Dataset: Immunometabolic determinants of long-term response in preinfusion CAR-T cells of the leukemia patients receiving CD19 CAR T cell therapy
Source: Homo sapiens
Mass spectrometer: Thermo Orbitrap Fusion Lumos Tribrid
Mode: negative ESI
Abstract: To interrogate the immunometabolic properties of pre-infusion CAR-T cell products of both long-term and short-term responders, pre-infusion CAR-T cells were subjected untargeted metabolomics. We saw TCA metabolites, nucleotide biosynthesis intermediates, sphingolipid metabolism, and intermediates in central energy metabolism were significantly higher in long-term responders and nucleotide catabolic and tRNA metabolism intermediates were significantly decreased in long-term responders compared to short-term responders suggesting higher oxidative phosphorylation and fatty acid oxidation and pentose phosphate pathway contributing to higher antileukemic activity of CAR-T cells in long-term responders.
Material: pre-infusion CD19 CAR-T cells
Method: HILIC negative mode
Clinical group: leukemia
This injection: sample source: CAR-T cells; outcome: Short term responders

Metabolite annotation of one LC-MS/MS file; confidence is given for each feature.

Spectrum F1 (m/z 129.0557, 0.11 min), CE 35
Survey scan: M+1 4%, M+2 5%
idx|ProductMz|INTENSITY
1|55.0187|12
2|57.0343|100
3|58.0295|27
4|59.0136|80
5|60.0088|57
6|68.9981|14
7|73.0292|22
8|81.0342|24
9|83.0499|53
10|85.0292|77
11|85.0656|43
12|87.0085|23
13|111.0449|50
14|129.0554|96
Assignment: The ion is C6H9O3-.

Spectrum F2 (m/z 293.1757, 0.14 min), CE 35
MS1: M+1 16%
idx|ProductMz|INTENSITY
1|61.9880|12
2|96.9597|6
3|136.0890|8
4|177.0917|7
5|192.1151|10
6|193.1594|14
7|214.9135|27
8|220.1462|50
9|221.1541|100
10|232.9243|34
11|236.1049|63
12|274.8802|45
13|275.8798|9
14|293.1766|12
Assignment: Main product ions: 221.1541 C14H21O2-, 193.1594 C13H21O-, 177.0917 C11H13O2-. The ion is C17H25O4-.

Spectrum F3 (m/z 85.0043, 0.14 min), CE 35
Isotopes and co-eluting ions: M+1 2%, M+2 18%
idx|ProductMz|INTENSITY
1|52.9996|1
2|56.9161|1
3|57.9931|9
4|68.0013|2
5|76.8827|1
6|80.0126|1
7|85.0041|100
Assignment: Ion C2HN2O2-, likely [M-H]- of C2H2N2O2; structure open.
Possible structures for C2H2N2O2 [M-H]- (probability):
- 1-cyano-N-hydroxyformamide, N#CC(=O)NO (0.50)
- Furoxan, [O-][n+]1ccno1 (0.07)
- not listed (0.43)

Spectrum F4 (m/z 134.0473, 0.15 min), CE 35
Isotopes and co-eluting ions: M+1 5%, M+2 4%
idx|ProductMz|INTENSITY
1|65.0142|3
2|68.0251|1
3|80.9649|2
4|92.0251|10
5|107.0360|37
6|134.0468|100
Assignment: [M-H]- of C5H5N5: Adenine, Nc1nc[nH]c2ncnc1-2.
Possible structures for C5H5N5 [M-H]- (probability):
- Adenine, Nc1nc[nH]c2ncnc1-2 (0.95)
- not listed (0.05)

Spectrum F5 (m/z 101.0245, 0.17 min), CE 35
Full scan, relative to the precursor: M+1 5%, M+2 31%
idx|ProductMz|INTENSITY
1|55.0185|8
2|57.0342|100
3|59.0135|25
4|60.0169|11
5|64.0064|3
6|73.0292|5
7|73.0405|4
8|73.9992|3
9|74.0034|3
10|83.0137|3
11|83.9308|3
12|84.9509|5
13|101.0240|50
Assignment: The ion is C4H5O3-.

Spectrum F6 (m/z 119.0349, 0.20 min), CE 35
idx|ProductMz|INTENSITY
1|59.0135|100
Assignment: The ion is C4H7O4-.

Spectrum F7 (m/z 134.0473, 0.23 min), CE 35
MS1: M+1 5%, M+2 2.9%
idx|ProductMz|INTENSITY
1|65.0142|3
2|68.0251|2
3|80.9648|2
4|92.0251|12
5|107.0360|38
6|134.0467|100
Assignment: [M-H]- of C5H5N5: Adenine, Nc1nc[nH]c2ncnc1-2.
Possible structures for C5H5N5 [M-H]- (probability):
- Adenine, Nc1nc[nH]c2ncnc1-2 (0.95)
- not listed (0.05)

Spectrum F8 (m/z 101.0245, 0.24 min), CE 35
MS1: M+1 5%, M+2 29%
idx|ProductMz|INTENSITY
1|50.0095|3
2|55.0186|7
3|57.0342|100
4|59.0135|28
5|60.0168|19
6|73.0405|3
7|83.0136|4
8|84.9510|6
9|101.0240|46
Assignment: The ion is C4H5O3-.

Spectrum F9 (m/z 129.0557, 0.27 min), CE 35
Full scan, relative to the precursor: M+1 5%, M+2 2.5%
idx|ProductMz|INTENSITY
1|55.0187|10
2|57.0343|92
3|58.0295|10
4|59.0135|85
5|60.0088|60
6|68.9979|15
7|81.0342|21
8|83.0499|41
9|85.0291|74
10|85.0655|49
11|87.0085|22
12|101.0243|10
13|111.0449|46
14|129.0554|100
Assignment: Assigned ions: 85.0291 C4H5O2-, 59.0135 C2H3O2-, 57.0343 C3H5O-. The ion is C6H9O3-.

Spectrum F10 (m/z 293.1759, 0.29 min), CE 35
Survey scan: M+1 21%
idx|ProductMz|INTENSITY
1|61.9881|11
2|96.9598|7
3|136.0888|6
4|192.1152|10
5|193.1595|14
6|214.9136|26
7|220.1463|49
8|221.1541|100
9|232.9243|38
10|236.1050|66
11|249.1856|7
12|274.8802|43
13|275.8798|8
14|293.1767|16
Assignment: Fragment formulas: 249.1856 C16H25O2-, 221.1541 C14H21O2-, 193.1595 C13H21O-. The ion is C17H25O4-.

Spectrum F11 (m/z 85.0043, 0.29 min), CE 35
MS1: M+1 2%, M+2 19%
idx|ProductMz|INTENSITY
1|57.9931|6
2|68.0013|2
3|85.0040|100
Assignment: Ion C2HN2O2-, likely [M-H]- of C2H2N2O2; structure open.
Possible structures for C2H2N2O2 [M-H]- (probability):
- 1-cyano-N-hydroxyformamide, N#CC(=O)NO (0.50)
- Furoxan, [O-][n+]1ccno1 (0.07)
- not listed (0.43)

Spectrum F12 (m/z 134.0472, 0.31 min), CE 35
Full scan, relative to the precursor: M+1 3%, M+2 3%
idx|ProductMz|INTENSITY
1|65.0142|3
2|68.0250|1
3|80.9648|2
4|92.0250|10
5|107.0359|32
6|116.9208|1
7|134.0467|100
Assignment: [M-H]- of C5H5N5: Adenine, Nc1nc[nH]c2ncnc1-2.
Possible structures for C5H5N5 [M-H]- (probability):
- Adenine, Nc1nc[nH]c2ncnc1-2 (0.95)
- not listed (0.05)

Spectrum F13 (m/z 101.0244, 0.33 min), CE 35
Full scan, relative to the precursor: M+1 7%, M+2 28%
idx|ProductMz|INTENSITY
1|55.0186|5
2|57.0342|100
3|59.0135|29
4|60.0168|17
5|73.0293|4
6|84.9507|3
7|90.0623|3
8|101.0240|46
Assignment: The ion is C4H5O3-.

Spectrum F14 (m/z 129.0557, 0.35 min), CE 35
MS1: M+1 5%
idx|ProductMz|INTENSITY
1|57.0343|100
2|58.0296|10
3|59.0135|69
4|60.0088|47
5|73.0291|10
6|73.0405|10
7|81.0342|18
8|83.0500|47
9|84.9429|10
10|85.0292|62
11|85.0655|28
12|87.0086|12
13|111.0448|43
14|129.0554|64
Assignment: The ion is C6H9O3-.

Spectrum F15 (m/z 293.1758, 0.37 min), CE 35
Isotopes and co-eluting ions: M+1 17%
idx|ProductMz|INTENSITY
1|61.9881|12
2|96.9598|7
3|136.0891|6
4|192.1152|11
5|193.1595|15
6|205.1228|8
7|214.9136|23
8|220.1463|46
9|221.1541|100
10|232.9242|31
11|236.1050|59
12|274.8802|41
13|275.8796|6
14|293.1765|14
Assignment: Fragments: 221.1541 C14H21O2-, 205.1228 C13H17O2-, 193.1595 C13H21O-. The ion is C17H25O4-.

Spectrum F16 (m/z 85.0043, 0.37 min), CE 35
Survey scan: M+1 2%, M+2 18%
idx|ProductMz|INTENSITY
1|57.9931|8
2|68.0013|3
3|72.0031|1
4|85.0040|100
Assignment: Ion C2HN2O2-, likely [M-H]- of C2H2N2O2; structure open.
Possible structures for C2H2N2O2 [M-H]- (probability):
- 1-cyano-N-hydroxyformamide, N#CC(=O)NO (0.14)
- Furoxan, [O-][n+]1ccno1 (0.03)
- not listed (0.83)

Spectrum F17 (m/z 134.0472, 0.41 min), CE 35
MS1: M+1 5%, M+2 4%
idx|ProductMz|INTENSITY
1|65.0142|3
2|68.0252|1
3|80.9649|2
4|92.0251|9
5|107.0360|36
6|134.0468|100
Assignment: [M-H]- of C5H5N5: Adenine, Nc1nc[nH]c2ncnc1-2.
Possible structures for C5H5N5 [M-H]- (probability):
- Adenine, Nc1nc[nH]c2ncnc1-2 (0.95)
- not listed (0.05)

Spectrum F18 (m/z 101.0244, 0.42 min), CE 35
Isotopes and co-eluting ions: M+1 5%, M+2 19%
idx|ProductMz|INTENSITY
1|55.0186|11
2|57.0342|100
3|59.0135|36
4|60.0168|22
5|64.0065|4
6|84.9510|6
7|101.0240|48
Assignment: The ion is C4H5O3-.

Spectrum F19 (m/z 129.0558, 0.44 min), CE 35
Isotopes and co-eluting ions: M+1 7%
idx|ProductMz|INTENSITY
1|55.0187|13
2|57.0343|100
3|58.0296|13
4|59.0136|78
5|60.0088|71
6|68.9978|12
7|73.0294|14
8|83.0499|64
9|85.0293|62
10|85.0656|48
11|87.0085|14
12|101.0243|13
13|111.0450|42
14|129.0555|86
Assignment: The ion is C6H9O3-.

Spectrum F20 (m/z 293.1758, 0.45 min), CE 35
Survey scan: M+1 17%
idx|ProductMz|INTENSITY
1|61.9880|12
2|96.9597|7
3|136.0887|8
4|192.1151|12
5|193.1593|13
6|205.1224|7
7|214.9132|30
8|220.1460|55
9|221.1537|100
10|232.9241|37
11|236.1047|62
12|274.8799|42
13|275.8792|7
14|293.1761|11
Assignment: Main product ions: 221.1537 C14H21O2-, 193.1593 C13H21O-. The ion is C17H25O4-. Class: Prenol lipids.

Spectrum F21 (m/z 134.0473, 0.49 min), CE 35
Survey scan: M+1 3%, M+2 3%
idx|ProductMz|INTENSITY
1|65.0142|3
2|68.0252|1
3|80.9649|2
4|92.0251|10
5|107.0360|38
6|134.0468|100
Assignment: Assigned ions: 107.0360 C4H3N4-, 92.0251 C4H2N3-. [M-H]- of C5H5N5: Adenine, Nc1nc[nH]c2ncnc1-2.
Possible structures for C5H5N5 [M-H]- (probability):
- Adenine, Nc1nc[nH]c2ncnc1-2 (0.95)
- not listed (0.05)

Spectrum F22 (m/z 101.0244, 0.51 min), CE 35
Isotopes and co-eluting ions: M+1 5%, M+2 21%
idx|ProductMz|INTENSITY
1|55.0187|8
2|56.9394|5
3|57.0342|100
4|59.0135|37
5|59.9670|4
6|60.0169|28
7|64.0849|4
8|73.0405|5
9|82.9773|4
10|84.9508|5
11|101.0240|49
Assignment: The ion is C4H5O3-.

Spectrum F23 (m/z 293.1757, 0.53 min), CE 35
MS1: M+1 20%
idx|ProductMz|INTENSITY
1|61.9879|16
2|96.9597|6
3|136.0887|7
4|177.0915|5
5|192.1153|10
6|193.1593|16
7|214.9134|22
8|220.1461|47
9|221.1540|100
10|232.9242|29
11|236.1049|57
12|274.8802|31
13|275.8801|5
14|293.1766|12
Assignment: The ion is C17H25O4-. Class: Prenol lipids.

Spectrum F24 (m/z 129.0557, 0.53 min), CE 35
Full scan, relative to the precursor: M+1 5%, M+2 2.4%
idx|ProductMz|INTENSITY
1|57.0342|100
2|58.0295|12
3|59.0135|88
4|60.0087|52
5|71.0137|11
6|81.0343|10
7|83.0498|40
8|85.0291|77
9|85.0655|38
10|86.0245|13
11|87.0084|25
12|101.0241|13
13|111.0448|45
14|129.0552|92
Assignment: The ion is C6H9O3-.

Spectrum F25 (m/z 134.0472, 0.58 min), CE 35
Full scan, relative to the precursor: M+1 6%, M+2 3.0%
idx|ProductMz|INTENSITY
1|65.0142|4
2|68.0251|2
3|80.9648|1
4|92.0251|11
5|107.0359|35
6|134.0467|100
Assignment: Fragments: 107.0359 C4H3N4-, 92.0251 C4H2N3-, 65.0142 C3HN2-. [M-H]- of C5H5N5: Adenine, Nc1nc[nH]c2ncnc1-2.
Possible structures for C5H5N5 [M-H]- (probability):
- Adenine, Nc1nc[nH]c2ncnc1-2 (0.95)
- not listed (0.05)

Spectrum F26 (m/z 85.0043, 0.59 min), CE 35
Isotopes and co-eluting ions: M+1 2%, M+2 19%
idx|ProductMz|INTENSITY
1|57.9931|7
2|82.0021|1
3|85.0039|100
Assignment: Ion C2HN2O2-, likely [M-H]- of C2H2N2O2; structure open.
Possible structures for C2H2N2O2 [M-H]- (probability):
- 1,2,4-oxadiazol-3-one, O=c1nco[nH]1 (0.08)
- 1-cyano-N-hydroxyformamide, N#CC(=O)NO (0.08)
- 1,2,5-oxadiazol-3-one, Oc1cnon1 (in silico) (0.03)
- not listed (0.81)

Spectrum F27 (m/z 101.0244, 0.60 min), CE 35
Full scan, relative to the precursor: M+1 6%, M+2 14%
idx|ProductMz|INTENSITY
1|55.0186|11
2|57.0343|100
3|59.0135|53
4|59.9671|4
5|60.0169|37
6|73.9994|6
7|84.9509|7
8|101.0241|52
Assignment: The ion is C4H5O3-.

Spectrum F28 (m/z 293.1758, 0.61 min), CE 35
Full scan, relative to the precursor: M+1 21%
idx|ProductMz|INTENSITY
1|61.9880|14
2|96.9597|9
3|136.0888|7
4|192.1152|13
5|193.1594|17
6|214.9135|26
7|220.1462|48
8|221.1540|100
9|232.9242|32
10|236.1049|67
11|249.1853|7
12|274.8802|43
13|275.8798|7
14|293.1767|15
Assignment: Fragments: 221.1540 C14H21O2-, 193.1594 C13H21O-. The ion is C17H25O4-. Class: Prenol lipids.

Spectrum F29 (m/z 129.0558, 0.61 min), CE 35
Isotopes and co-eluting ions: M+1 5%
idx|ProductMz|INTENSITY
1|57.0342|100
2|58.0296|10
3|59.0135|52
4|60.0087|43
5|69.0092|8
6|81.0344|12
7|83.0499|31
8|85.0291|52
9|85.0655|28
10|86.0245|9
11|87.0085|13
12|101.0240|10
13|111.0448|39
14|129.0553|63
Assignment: Fragment formulas: 85.0291 C4H5O2-, 57.0342 C3H5O-. The ion is C6H9O3-.

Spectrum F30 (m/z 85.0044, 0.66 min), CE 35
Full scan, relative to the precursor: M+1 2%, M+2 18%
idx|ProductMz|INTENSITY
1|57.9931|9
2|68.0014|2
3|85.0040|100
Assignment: Ion C2HN2O2-, likely [M-H]- of C2H2N2O2; structure open.
Possible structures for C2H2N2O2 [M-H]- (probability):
- 1-cyano-N-hydroxyformamide, N#CC(=O)NO (0.50)
- Furoxan, [O-][n+]1ccno1 (0.07)
- not listed (0.43)
